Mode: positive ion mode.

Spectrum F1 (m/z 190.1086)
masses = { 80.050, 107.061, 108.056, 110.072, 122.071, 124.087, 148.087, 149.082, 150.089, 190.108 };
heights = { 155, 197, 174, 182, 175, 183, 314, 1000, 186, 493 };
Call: The ion is C9H12N5+. Estimated probability 0.97. RT 640 s.
Annotated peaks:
  m/z 190.108 C9H12N5+ precursor
  m/z 149.082 C7H9N4+ (loss of C2H3N)
  m/z 148.087 C8H10N3+ (loss of CH2N2)
  m/z 124.087 C6H10N3+ (loss of C3H2N2)
  m/z 122.071 C6H8N3+ (loss of C3H4N2)
  m/z 110.072 C5H8N3+ (loss of C4H4N2)
  m/z 108.056 C5H6N3+ (loss of C4H6N2)
  m/z 107.061 C6H7N2+ (loss of C3H5N3)
  m/z 80.050 C5H6N+

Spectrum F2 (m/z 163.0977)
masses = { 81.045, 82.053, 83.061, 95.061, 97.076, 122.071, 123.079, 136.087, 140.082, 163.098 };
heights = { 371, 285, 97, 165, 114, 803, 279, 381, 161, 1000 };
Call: The ion is C8H11N4+. Estimated probability 1.00. RT 641 s.
Annotated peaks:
  m/z 163.098 C8H11N4+ precursor
  m/z 136.087 C7H10N3+ (loss of HCN)
  m/z 122.071 C6H8N3+ (loss of C2H3N)
  m/z 97.076 C5H9N2+ (loss of C3H2N2)
  m/z 95.061 C5H7N2+ (loss of C3H4N2)
  m/z 83.061 C4H7N2+ (loss of C4H4N2)
  m/z 81.045 C4H5N2+ (loss of C4H6N2)

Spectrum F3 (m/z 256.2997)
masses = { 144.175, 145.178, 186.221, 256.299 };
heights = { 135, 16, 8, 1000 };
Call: The ion is C17H38N+. Class: Organonitrogen compounds. Estimated probability 1.00. RT 644 s.
Annotated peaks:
  m/z 256.299 C17H38N+ precursor
  m/z 186.221 C12H28N+ (loss of C5H10)
  m/z 144.175 C9H22N+

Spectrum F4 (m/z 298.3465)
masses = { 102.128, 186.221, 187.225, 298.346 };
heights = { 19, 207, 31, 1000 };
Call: The ion is C20H44N+. Class: Organonitrogen compounds. Estimated probability 0.97. RT 646 s.
Annotated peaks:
  m/z 298.346 C20H44N+ precursor
  m/z 186.221 C12H28N+
  m/z 102.128 C6H16N+

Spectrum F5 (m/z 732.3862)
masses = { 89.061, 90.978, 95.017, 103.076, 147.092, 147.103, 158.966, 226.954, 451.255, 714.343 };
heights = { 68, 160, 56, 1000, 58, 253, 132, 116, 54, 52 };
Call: Not annotated. RT 647 s.

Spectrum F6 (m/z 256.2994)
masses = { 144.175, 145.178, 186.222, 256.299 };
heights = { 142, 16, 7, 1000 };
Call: The ion is C17H38N+. Class: Organonitrogen compounds. Estimated probability 1.00. RT 649 s.
Annotated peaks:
  m/z 256.299 C17H38N+ precursor
  m/z 186.222 C12H28N+ (loss of C5H10)
  m/z 144.175 C9H22N+

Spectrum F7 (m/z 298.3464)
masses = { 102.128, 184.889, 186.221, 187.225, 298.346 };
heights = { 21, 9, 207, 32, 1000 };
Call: The ion is C20H44N+. Class: Organonitrogen compounds. Estimated probability 0.97. RT 651 s.
Annotated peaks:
  m/z 298.346 C20H44N+ precursor
  m/z 186.221 C12H28N+
  m/z 102.128 C6H16N+

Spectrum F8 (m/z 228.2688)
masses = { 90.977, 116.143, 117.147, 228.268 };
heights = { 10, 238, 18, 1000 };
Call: The ion is C15H34N+. Class: Organonitrogen compounds. Estimated probability 1.00. RT 651 s.
Annotated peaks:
  m/z 228.268 C15H34N+ precursor
  m/z 116.143 C7H18N+

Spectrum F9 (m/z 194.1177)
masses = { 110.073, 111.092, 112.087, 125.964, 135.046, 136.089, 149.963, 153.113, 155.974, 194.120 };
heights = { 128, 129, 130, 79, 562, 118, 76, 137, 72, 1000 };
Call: The ion is C11H16NO2+. Estimated probability 0.99. RT 652 s.
Annotated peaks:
  m/z 135.046 C8H7O2+ (loss of C3H9N)

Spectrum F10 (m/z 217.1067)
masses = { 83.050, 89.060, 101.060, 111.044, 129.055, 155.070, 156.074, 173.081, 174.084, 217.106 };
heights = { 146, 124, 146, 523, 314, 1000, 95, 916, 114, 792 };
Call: The ion is C10H17O5+. Estimated probability 0.99. RT 660 s.
Annotated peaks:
  m/z 217.106 C10H17O5+ precursor
  m/z 173.081 C8H13O4+ (loss of C2H4O)
  m/z 129.055 C6H9O3+ (loss of C4H8O2)
  m/z 111.044 C6H7O2+
  m/z 101.060 C5H9O2+
  m/z 89.060 C4H9O2+
  m/z 83.050 C5H7O+

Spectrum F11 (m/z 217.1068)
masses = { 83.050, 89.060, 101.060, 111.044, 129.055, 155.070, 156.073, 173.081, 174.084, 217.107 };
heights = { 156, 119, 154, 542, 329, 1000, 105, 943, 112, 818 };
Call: The ion is C10H17O5+. Estimated probability 0.99. RT 666 s.
Annotated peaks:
  m/z 217.107 C10H17O5+ precursor
  m/z 173.081 C8H13O4+ (loss of C2H4O)
  m/z 129.055 C6H9O3+ (loss of C4H8O2)
  m/z 111.044 C6H7O2+
  m/z 101.060 C5H9O2+
  m/z 89.060 C4H9O2+
  m/z 83.050 C5H7O+

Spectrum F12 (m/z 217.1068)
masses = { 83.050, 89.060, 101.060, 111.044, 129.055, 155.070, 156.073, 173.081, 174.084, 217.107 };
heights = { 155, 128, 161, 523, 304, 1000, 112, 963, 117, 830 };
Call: The ion is C10H17O5+. Estimated probability 0.99. RT 672 s.
Annotated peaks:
  m/z 217.107 C10H17O5+ precursor
  m/z 173.081 C8H13O4+ (loss of C2H4O)
  m/z 129.055 C6H9O3+ (loss of C4H8O2)
  m/z 111.044 C6H7O2+
  m/z 101.060 C5H9O2+
  m/z 89.060 C4H9O2+
  m/z 83.050 C5H7O+

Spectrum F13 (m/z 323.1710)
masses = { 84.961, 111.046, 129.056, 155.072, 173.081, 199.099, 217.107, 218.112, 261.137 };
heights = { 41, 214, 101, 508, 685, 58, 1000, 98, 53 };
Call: The ion is C14H27O8+. Class: Fatty Acyls. Estimated probability 0.98. RT 673 s.
Annotated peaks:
  m/z 261.137 C12H21O6+ (loss of C2H6O2)
  m/z 217.107 C10H17O5+
  m/z 173.081 C8H13O4+
  m/z 129.056 C6H9O3+
  m/z 111.046 C6H7O2+

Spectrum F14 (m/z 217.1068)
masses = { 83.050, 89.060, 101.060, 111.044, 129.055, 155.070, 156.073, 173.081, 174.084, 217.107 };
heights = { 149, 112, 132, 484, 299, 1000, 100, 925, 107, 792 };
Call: The ion is C10H17O5+. Estimated probability 0.99. RT 678 s.
Annotated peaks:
  m/z 217.107 C10H17O5+ precursor
  m/z 173.081 C8H13O4+ (loss of C2H4O)
  m/z 129.055 C6H9O3+ (loss of C4H8O2)
  m/z 111.044 C6H7O2+
  m/z 101.060 C5H9O2+
  m/z 89.060 C4H9O2+
  m/z 83.050 C5H7O+

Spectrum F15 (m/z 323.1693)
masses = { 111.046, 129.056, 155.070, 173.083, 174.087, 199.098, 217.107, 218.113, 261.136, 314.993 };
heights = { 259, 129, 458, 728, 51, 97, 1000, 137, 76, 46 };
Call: The ion is C14H27O8+. Class: Fatty Acyls. Estimated probability 0.98. RT 679 s.
Annotated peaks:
  m/z 261.136 C12H21O6+ (loss of C2H6O2)
  m/z 217.107 C10H17O5+
  m/z 173.083 C8H13O4+
  m/z 129.056 C6H9O3+
  m/z 111.046 C6H7O2+

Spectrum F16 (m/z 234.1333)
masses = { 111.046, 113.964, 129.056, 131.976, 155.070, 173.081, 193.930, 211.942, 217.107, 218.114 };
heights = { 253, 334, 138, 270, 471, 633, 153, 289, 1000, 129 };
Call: The ion is C10H20NO5+. Estimated probability 1.00. RT 681 s.
Annotated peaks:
  m/z 217.107 C10H17O5+ (loss of NH3)
  m/z 173.081 C8H13O4+ (loss of C2H7NO)
  m/z 129.056 C6H9O3+
  m/z 111.046 C6H7O2+

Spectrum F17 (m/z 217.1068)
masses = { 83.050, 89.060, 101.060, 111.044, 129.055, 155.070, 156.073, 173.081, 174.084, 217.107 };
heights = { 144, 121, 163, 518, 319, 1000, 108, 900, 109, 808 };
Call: The ion is C10H17O5+. Estimated probability 0.99. RT 684 s.
Annotated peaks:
  m/z 217.107 C10H17O5+ precursor
  m/z 173.081 C8H13O4+ (loss of C2H4O)
  m/z 129.055 C6H9O3+ (loss of C4H8O2)
  m/z 111.044 C6H7O2+
  m/z 101.060 C5H9O2+
  m/z 89.060 C4H9O2+
  m/z 83.050 C5H7O+

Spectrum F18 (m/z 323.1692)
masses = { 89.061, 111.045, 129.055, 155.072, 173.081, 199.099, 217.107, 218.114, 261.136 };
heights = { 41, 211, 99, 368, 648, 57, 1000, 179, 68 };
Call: The ion is C14H27O8+. Class: Fatty Acyls. Estimated probability 0.98. RT 685 s.
Annotated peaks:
  m/z 261.136 C12H21O6+ (loss of C2H6O2)
  m/z 217.107 C10H17O5+
  m/z 173.081 C8H13O4+
  m/z 129.055 C6H9O3+
  m/z 111.045 C6H7O2+
  m/z 89.061 C4H9O2+

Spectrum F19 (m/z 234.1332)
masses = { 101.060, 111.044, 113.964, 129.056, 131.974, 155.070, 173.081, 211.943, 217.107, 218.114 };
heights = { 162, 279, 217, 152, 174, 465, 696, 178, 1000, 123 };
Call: The ion is C10H20NO5+. Estimated probability 1.00. RT 686 s.
Annotated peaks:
  m/z 217.107 C10H17O5+ (loss of NH3)
  m/z 173.081 C8H13O4+ (loss of C2H7NO)
  m/z 129.056 C6H9O3+
  m/z 111.044 C6H7O2+
  m/z 101.060 C5H9O2+

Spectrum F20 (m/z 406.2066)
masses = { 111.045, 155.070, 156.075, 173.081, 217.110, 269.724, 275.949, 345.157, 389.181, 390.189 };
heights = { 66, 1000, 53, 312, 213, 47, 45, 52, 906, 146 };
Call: The ion is C18H32NO9+. Class: Carboxylic acids and derivatives. Estimated probability 0.99. RT 688 s.
Annotated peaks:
  m/z 389.181 C18H29O9+ (loss of NH3)
  m/z 345.157 C16H25O8+ (loss of C2H7NO)
  m/z 173.081 C8H13O4+
  m/z 111.045 C6H7O2+

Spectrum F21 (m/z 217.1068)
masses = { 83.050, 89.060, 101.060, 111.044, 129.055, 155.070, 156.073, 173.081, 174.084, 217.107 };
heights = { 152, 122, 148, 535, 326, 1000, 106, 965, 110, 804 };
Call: The ion is C10H17O5+. Estimated probability 0.99. RT 689 s.
Annotated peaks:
  m/z 217.107 C10H17O5+ precursor
  m/z 173.081 C8H13O4+ (loss of C2H4O)
  m/z 129.055 C6H9O3+ (loss of C4H8O2)
  m/z 111.044 C6H7O2+
  m/z 101.060 C5H9O2+
  m/z 89.060 C4H9O2+
  m/z 83.050 C5H7O+

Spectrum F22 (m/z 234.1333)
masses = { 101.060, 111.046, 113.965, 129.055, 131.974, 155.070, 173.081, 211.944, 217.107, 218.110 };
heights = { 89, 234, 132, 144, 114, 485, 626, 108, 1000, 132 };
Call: The ion is C10H20NO5+. Estimated probability 1.00. RT 692 s.
Annotated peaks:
  m/z 217.107 C10H17O5+ (loss of NH3)
  m/z 173.081 C8H13O4+ (loss of C2H7NO)
  m/z 129.055 C6H9O3+
  m/z 111.046 C6H7O2+
  m/z 101.060 C5H9O2+

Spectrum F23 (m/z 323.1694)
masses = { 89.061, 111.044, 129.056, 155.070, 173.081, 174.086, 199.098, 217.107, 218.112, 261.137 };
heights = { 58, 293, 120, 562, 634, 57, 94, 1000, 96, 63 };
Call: The ion is C14H27O8+. Class: Fatty Acyls. Estimated probability 0.98. RT 692 s.
Annotated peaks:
  m/z 261.137 C12H21O6+ (loss of C2H6O2)
  m/z 217.107 C10H17O5+
  m/z 173.081 C8H13O4+
  m/z 129.056 C6H9O3+
  m/z 111.044 C6H7O2+
  m/z 89.061 C4H9O2+

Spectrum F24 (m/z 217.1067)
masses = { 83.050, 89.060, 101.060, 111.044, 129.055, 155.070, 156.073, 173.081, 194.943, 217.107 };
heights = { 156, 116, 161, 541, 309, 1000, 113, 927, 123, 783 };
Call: The ion is C10H17O5+. Estimated probability 0.99. RT 695 s.
Annotated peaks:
  m/z 217.107 C10H17O5+ precursor
  m/z 173.081 C8H13O4+ (loss of C2H4O)
  m/z 129.055 C6H9O3+ (loss of C4H8O2)
  m/z 111.044 C6H7O2+
  m/z 101.060 C5H9O2+
  m/z 89.060 C4H9O2+
  m/z 83.050 C5H7O+

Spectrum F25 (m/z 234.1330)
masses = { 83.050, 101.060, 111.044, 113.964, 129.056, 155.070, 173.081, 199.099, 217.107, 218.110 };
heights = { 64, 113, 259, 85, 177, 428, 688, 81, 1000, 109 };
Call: The ion is C10H20NO5+. Estimated probability 1.00. RT 697 s.
Annotated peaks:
  m/z 217.107 C10H17O5+ (loss of NH3)
  m/z 173.081 C8H13O4+ (loss of C2H7NO)
  m/z 129.056 C6H9O3+
  m/z 111.044 C6H7O2+
  m/z 101.060 C5H9O2+
  m/z 83.050 C5H7O+

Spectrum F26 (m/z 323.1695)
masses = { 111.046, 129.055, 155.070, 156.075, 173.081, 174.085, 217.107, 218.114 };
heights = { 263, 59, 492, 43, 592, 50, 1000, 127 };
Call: The ion is C14H27O8+. Class: Fatty Acyls. Estimated probability 0.98. RT 698 s.
Annotated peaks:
  m/z 217.107 C10H17O5+
  m/z 173.081 C8H13O4+
  m/z 129.055 C6H9O3+
  m/z 111.046 C6H7O2+

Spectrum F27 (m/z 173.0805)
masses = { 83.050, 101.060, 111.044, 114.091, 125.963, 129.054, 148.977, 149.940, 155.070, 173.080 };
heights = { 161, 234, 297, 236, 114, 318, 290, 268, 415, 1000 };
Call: The ion is C8H13O4+. May be an in-source fragment. Estimated probability 0.99. RT 699 s.
Annotated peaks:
  m/z 173.080 C8H13O4+ precursor
  m/z 129.054 C6H9O3+ (loss of C2H4O)
  m/z 111.044 C6H7O2+ (loss of C2H6O2)
  m/z 101.060 C5H9O2+ (loss of C3H4O2)
  m/z 83.050 C5H7O+ (loss of C3H6O3)

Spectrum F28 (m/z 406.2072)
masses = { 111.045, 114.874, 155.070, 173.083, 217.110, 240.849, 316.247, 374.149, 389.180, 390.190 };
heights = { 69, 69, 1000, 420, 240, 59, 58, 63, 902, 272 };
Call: The ion is C18H32NO9+. Class: Carboxylic acids and derivatives. Estimated probability 0.99. RT 699 s.
Annotated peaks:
  m/z 389.180 C18H29O9+ (loss of NH3)
  m/z 111.045 C6H7O2+

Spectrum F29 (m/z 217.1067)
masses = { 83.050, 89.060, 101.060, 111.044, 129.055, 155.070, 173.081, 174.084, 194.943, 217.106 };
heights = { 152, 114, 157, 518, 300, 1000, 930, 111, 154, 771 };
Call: The ion is C10H17O5+. Estimated probability 0.99. RT 700 s.
Annotated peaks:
  m/z 217.106 C10H17O5+ precursor
  m/z 173.081 C8H13O4+ (loss of C2H4O)
  m/z 129.055 C6H9O3+ (loss of C4H8O2)
  m/z 111.044 C6H7O2+
  m/z 101.060 C5H9O2+
  m/z 89.060 C4H9O2+
  m/z 83.050 C5H7O+

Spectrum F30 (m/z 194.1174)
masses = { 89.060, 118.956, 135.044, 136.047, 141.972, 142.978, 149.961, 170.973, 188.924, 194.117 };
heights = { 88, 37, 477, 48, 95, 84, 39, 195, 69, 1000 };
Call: The ion is C11H16NO2+. Estimated probability 0.90. RT 702 s.
Annotated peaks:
  m/z 194.117 C11H16NO2+ precursor
  m/z 135.044 C8H7O2+ (loss of C3H9N)

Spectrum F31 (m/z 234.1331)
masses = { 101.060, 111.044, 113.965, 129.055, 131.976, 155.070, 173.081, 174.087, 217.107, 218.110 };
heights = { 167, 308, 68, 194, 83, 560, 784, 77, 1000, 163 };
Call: The ion is C10H20NO5+. Estimated probability 1.00. RT 703 s.
Annotated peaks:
  m/z 217.107 C10H17O5+ (loss of NH3)
  m/z 173.081 C8H13O4+ (loss of C2H7NO)
  m/z 129.055 C6H9O3+
  m/z 111.044 C6H7O2+
  m/z 101.060 C5H9O2+

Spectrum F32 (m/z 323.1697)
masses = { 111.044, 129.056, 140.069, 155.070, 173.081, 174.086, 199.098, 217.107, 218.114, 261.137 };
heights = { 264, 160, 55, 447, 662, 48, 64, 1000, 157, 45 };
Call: The ion is C14H27O8+. Class: Fatty Acyls. Estimated probability 0.98. RT 704 s.
Annotated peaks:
  m/z 217.107 C10H17O5+
  m/z 173.081 C8H13O4+
  m/z 129.056 C6H9O3+
  m/z 111.044 C6H7O2+

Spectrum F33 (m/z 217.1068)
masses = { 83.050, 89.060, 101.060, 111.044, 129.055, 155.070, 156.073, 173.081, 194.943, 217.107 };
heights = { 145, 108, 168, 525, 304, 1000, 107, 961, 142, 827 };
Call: The ion is C10H17O5+. Estimated probability 0.99. RT 706 s.
Annotated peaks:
  m/z 217.107 C10H17O5+ precursor
  m/z 173.081 C8H13O4+ (loss of C2H4O)
  m/z 129.055 C6H9O3+ (loss of C4H8O2)
  m/z 111.044 C6H7O2+
  m/z 101.060 C5H9O2+
  m/z 89.060 C4H9O2+
  m/z 83.050 C5H7O+

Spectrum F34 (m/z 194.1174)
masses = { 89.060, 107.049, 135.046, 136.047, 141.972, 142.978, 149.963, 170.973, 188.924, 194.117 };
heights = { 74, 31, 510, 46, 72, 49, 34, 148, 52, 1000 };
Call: The ion is C11H16NO2+. Estimated probability 0.99. RT 708 s.
Annotated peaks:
  m/z 194.117 C11H16NO2+ precursor
  m/z 135.046 C8H7O2+ (loss of C3H9N)
  m/z 107.049 C7H7O+ (loss of C4H9NO)

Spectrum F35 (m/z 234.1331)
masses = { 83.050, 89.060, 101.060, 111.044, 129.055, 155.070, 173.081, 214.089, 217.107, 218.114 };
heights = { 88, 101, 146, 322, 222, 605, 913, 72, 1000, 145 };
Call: The ion is C10H20NO5+. Estimated probability 1.00. RT 708 s.
Annotated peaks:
  m/z 217.107 C10H17O5+ (loss of NH3)
  m/z 173.081 C8H13O4+ (loss of C2H7NO)
  m/z 129.055 C6H9O3+
  m/z 111.044 C6H7O2+
  m/z 101.060 C5H9O2+
  m/z 89.060 C4H9O2+
  m/z 83.050 C5H7O+

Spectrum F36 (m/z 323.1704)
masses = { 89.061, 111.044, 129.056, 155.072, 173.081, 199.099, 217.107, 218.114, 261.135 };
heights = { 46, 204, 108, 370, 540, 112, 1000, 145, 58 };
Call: The ion is C14H27O8+. Class: Fatty Acyls. Estimated probability 0.98. RT 710 s.
Annotated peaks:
  m/z 261.135 C12H21O6+ (loss of C2H6O2)
  m/z 217.107 C10H17O5+
  m/z 173.081 C8H13O4+
  m/z 129.056 C6H9O3+
  m/z 111.044 C6H7O2+
  m/z 89.061 C4H9O2+

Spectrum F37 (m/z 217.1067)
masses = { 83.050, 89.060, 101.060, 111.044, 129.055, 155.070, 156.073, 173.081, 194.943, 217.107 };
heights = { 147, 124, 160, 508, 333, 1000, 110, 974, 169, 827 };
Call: The ion is C10H17O5+. Estimated probability 0.99. RT 712 s.
Annotated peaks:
  m/z 217.107 C10H17O5+ precursor
  m/z 173.081 C8H13O4+ (loss of C2H4O)
  m/z 129.055 C6H9O3+ (loss of C4H8O2)
  m/z 111.044 C6H7O2+
  m/z 101.060 C5H9O2+
  m/z 89.060 C4H9O2+
  m/z 83.050 C5H7O+

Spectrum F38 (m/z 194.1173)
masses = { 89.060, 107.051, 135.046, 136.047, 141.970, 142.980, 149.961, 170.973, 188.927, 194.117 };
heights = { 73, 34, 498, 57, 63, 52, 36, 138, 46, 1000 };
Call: The ion is C11H16NO2+. Estimated probability 0.99. RT 713 s.
Annotated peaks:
  m/z 194.117 C11H16NO2+ precursor
  m/z 135.046 C8H7O2+ (loss of C3H9N)
  m/z 107.051 C7H7O+ (loss of C4H9NO)

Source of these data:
Organism: Homo sapiens
Acquired on: Q Exactive
Study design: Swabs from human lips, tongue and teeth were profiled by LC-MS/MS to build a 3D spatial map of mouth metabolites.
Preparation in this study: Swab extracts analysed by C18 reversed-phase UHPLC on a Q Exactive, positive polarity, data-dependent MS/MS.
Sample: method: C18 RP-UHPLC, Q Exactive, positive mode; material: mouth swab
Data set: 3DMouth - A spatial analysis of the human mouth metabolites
Tags: Human, Swab, Mouth, Teeth
